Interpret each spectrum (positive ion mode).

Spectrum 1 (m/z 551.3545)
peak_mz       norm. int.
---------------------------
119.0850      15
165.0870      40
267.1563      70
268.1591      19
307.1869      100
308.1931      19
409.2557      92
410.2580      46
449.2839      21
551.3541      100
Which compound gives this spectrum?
Ion C29H52NaO8+, likely [M+Na]+ of C29H52O8; structure open. Retention time: 8.2 min.

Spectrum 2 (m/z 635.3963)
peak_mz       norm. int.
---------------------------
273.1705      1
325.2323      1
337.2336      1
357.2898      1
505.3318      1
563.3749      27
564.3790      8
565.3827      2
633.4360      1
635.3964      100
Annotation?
No annotation. Retention time: 5.7 min.

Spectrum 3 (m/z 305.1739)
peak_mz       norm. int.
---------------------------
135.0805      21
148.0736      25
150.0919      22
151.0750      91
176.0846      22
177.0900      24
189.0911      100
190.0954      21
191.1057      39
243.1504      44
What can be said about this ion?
Composition C18H25O4+; not identified further. Retention time: 4.8 min.

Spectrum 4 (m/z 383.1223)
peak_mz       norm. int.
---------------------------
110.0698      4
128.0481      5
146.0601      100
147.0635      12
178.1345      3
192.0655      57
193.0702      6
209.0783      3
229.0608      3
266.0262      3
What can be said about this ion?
Composition C20H19N2O6+; not identified further. Retention time: 2.5 min.

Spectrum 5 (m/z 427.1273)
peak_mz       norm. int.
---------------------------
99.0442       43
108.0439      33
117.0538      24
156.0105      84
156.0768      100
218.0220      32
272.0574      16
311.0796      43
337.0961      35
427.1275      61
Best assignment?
Ion C17H23N4O7S+, likely [M+H]+ of C17H22N4O7S; structure open. Retention time: 3.7 min.

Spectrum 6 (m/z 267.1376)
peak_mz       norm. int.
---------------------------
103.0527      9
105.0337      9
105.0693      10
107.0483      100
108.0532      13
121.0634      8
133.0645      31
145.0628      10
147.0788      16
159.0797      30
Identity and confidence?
Composition C18H19O2+; not identified further. Retention time: 4.0 min.

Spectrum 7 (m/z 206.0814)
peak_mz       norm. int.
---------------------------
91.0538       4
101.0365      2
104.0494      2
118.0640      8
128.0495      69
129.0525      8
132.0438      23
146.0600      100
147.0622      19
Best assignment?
Ion C11H12NO3+, likely [M+H]+ of C11H11NO3; structure open. Retention time: 3.5 min.

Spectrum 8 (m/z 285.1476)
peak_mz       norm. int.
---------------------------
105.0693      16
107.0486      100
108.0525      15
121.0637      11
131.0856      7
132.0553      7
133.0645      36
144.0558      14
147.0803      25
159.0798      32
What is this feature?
Composition C18H21O3+; not identified further. Retention time: 4.0 min.

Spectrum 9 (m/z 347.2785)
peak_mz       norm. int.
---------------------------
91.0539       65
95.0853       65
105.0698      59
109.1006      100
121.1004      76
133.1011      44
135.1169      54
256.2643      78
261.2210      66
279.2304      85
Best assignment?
Ion C19H39O5+, likely [M+H]+ of C19H38O5; structure open. Class: Fatty Acyls. Retention time: 5.4 min.

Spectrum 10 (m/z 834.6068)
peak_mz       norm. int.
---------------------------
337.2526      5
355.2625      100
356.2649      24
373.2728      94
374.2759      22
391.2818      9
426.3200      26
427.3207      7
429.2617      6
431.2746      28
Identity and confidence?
Composition C48H84NO10+; not identified further. Class: Steroids and steroid derivatives. Retention time: 5.3 min.

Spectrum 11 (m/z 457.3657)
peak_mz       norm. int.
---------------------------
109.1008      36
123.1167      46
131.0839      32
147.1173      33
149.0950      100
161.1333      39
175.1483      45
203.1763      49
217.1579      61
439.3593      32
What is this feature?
Composition C30H49O3+; not identified further. Retention time: 7.1 min.

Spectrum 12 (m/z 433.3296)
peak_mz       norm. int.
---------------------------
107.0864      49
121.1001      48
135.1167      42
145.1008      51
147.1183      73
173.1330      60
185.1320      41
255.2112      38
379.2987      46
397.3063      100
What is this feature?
Composition C27H45O4+; not identified further. Retention time: 6.6 min.
Ranked candidates: 3beta,4beta-dihydroxycholest-5-en-26-oate, CC(CCCC(C)C1CCC2C3CC=C4C(O)C(O)CCC4(C)C3CCC12C)C(=O)O as [M+H]+ (0.05); trihydroxycholestanoic acid, CC(CCCC(C)C1CCC2C3C(O)CC4CC(O)CCC4(C)C3CC(O)C12C)C(=O)O as [M+H-H2O]+ (0.04); CC(CCCC(C)C1CC(O)C2C3C(O)CC4CC(O)CCC4(C)C3CCC12C)C(=O)O as [M+H-H2O]+ (0.03); CC(CCCC(C)C1C(O)CC2C3C(O)CC4CC(O)CCC4(C)C3CCC21C)C(=O)O as [M+H-H2O]+ (0.03); other (0.85)

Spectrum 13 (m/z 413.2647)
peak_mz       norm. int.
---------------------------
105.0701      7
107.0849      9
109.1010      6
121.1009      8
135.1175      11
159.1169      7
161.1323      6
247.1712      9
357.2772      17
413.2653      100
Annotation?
Composition C24H38NaO4+; not identified further. Class: Steroids and steroid derivatives. Retention time: 5.5 min.

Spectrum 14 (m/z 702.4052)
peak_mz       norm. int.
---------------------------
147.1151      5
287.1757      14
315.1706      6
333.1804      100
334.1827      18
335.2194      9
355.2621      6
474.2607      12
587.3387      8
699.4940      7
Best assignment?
Unknown. Retention time: 5.9 min.

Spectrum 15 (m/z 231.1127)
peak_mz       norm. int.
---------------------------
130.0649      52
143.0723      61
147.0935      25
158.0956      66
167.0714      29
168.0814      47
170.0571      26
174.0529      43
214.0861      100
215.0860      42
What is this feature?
Composition C13H15N2O2+; not identified further. Retention time: 2.4 min.

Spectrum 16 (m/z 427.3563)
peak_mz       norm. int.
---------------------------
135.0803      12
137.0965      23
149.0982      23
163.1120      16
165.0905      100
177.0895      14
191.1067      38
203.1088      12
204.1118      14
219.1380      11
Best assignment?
Composition C29H47O2+; not identified further. Retention time: 8.3 min.
Ranked candidates for C29H46O2 [M+H]+: Cc1c(C)c2c(c(C)c1O)CCC(C)(CCCC(C)CC=CC(C)C=CCC(C)C)O2 (0.10); CC(C)=CCCC(C)=CCCC(C)CCCC1(C)CCc2c(C)c(O)c(C)c(C)c2O1 (0.07); other (0.83)

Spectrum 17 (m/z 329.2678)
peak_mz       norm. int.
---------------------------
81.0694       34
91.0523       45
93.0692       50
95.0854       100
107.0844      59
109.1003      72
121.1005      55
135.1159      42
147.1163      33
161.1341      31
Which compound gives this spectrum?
Level 3: related to the [M+H]+ ion of 8-hydroxy-8-(3-octyloxiran-2-yl)octanoic acid, CCCCCCCCC1OC1C(O)CCCCCCC(=O)O, with +CH2 (+14.0157 Da). 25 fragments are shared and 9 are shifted. That gives C19H36O4 ([M+H]+). Treat the relationship as a lead only. Retention time: 6.5 min.

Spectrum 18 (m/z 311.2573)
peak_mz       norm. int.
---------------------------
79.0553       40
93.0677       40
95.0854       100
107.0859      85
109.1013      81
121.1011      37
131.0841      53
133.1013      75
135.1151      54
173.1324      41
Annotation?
Composition C19H35O3+; not identified further. Retention time: 6.5 min.

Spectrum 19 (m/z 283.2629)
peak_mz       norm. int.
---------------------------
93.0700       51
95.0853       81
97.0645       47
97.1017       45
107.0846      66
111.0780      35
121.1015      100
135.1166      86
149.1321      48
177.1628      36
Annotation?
Composition C18H35O2+; not identified further. Retention time: 7.2 min.

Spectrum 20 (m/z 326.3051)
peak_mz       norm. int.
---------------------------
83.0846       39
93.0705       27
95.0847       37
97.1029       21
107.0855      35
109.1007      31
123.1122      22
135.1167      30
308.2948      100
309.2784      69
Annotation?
Composition C20H40NO2+; not identified further. Retention time: 7.6 min.

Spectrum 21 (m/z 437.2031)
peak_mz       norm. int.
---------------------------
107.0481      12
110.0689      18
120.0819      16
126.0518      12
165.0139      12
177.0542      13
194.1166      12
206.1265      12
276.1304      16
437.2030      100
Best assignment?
Ion C23H30N2NaO5+, likely [M+Na]+ of C23H30N2O5; structure open. Another ion of the same compound would help confirm this. Retention time: 3.7 min.

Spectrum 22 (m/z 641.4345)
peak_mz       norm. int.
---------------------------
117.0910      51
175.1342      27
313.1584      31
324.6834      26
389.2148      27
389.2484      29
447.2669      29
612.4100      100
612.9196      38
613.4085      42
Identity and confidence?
Unassigned. Retention time: 8.2 min.

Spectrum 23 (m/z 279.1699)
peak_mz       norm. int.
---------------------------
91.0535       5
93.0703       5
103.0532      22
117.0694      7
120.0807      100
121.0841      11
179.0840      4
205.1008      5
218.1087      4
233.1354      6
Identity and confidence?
Composition C15H23N2O3+; not identified further. Retention time: 3.6 min.

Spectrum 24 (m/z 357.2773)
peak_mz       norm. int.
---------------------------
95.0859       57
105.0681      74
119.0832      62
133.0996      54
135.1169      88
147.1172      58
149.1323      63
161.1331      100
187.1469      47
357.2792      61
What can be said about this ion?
Composition C24H37O2+; not identified further. Retention time: 6.0 min.

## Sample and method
Species: Mus musculus
Instrument: maXis
Study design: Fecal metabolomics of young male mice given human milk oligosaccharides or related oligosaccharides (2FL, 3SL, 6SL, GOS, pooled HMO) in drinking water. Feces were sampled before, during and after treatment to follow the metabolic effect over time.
Material: feces
Treatment stage: Post-treatment
Time: day after treatment: d9
Method: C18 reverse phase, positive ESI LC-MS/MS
Treatment: drinking water only (control)
Keywords: Metabolomics
